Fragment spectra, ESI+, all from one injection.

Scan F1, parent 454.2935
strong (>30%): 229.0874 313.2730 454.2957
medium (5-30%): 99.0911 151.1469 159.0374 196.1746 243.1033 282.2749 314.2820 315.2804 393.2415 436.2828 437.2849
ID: lysophosphatidylethanolamine; LPE 16:0; C21H44NO7P; [M+H]+. tR 7.1 min.
Peak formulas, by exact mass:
  313.2730: C19H37O3+ loss of C2H8NO4P
  393.2415: C19H38O6P+ loss of C2H7NO
  436.2828: C21H43NO6P+ loss of H2O
  454.2957: C21H45NO7P+ precursor

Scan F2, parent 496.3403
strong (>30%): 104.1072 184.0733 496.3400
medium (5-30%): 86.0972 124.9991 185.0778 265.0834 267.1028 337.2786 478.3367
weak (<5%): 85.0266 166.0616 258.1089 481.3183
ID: Lipid: LPC 16:0 (C24H50NO7P, [M+H]+). tR 7.3 min.
Peak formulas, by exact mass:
  86.0972: C5H12N+
  104.1072: C5H14NO+
  124.9991: C2H6O4P+
  184.0733: C5H15NO4P+
  258.1089: C8H21NO6P+
  265.0834: C10H18O6P+
  496.3400: C24H51NO7P+ precursor

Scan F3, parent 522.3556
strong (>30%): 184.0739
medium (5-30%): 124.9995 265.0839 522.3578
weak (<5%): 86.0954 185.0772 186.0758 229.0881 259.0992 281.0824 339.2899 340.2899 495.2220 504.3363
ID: The ion is C26H53NO7P+. Class: Glycerophospholipids. Confidence 1.00. tR 7.3 min.
Peak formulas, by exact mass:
  124.9995: C2H6O4P+
  184.0739: C5H15NO4P+
  265.0839: C10H18O6P+
  522.3578: C26H53NO7P+ precursor

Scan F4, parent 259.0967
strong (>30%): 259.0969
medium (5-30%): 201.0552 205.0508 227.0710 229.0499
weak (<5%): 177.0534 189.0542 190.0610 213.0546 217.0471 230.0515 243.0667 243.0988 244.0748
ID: The ion is C15H15O4+. Possibly formed in the source. Confidence 0.95. tR 7.4 min.
Peak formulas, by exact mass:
  189.0542: C11H9O3+ loss of C4H6O
  201.0552: C12H9O3+ loss of C3H6O
  213.0546: C13H9O3+ loss of C2H6O
  227.0710: C14H11O3+ loss of CH4O
  229.0499: C13H9O4+ loss of C2H6
  259.0969: C15H15O4+ precursor

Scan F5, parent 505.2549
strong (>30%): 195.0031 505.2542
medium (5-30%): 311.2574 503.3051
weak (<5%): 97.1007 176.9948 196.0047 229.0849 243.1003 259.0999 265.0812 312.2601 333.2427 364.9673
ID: C22H43NaO9P+; most likely C22H43O9P as [M+Na]+. No structure assigned. Class: Glycerophospholipids. Confidence 0.95. tR 7.0 min.
Peak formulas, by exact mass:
  195.0031: C3H9NaO6P+
  311.2574: C19H35O3+ loss of C3H8NaO6P
  505.2542: C22H43NaO9P+ precursor

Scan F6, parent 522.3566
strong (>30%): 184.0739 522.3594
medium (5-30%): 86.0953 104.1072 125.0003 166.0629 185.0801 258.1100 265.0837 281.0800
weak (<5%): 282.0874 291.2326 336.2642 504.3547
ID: lysophosphatidylcholine; LPC 18:1; C26H52NO7P; [M+H]+. tR 7.5 min.
Peak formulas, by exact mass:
  104.1072: C5H14NO+
  125.0003: C2H6O4P+
  166.0629: C5H13NO3P+
  184.0739: C5H15NO4P+
  258.1100: C8H21NO6P+
  265.0837: C10H18O6P+
  522.3594: C26H53NO7P+ precursor

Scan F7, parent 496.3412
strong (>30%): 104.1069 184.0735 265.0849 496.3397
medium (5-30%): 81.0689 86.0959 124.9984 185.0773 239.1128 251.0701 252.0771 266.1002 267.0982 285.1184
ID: Lipid: LPC 16:0 (C24H50NO7P, [M+H]+). The spectrum gives chain length, not branching or attachment site. tR 7.3 min.
Peak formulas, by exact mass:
  81.0689: C6H9+
  86.0959: C5H12N+
  104.1069: C5H14NO+
  184.0735: C5H15NO4P+
  267.0982: C10H20O6P+
  496.3397: C24H51NO7P+ precursor

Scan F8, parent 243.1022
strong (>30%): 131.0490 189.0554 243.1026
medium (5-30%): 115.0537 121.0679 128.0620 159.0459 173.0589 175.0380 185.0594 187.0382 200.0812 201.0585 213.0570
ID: The ion is C15H15O3+. Class: Coumarins and derivatives. Confidence 1.00. tR 7.5 min.
Peak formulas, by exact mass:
  115.0537: C9H7+ loss of C6H8O3
  128.0620: C10H8+•
  131.0490: C9H7O+ loss of C6H8O2
  173.0589: C11H9O2+ loss of C4H6O
  175.0380: C10H7O3+ loss of C5H8
  185.0594: C12H9O2+ loss of C3H6O
  187.0382: C11H7O3+ loss of C4H8
  189.0554: C11H9O3+ loss of C4H6
  243.1026: C15H15O3+ precursor

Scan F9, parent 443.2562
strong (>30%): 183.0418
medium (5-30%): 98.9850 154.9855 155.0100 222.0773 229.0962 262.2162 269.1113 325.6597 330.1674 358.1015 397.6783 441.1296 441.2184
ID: The ion is C23H40O6P+. Another ion of the same compound would help confirm this. Confidence 0.97. tR 7.4 min.
Peak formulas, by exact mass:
  98.9850: H4O4P+
  155.0100: C3H8O5P+
  183.0418: C5H12O5P+

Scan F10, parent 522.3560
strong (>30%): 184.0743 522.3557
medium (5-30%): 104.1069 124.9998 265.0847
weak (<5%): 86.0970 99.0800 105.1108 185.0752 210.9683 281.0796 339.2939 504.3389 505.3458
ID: lysophosphatidylcholine; LPC 18:1; C26H52NO7P; [M+H]+. The chain is known only by its carbons and double bonds. tR 7.5 min.
Peak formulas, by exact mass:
  104.1069: C5H14NO+
  124.9998: C2H6O4P+
  522.3557: C26H53NO7P+ precursor

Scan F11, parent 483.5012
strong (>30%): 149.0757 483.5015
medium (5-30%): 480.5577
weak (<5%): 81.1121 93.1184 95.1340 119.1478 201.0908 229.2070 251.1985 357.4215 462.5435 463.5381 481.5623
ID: Unassigned. tR 7.3 min.

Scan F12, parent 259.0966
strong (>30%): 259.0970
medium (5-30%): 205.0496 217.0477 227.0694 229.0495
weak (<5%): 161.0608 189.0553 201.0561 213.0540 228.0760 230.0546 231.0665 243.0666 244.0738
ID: The ion is C15H15O4+. Class: Coumarins and derivatives. Confidence 1.00. tR 7.4 min.
Peak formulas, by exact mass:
  189.0553: C11H9O3+ loss of C4H6O
  205.0496: C11H9O4+ loss of C4H6
  213.0540: C13H9O3+ loss of C2H6O
  227.0694: C14H11O3+ loss of CH4O
  229.0495: C13H9O4+ loss of C2H6
  244.0738: C14H12O4+•
  259.0970: C15H15O4+ precursor

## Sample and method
Organism: Citrus sinensis
Mass spectrometer: maXis 4G
Study design: Leaf tissue of sweet orange trees from orchards was profiled by untargeted metabolomics. Trees include huanglongbing (greening) affected trees and survivor trees with modest decline.
Preparation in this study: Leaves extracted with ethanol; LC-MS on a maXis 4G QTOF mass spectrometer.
Material: leaf
Extract: ethanol
Method: maXis 4G LC-MS
Study: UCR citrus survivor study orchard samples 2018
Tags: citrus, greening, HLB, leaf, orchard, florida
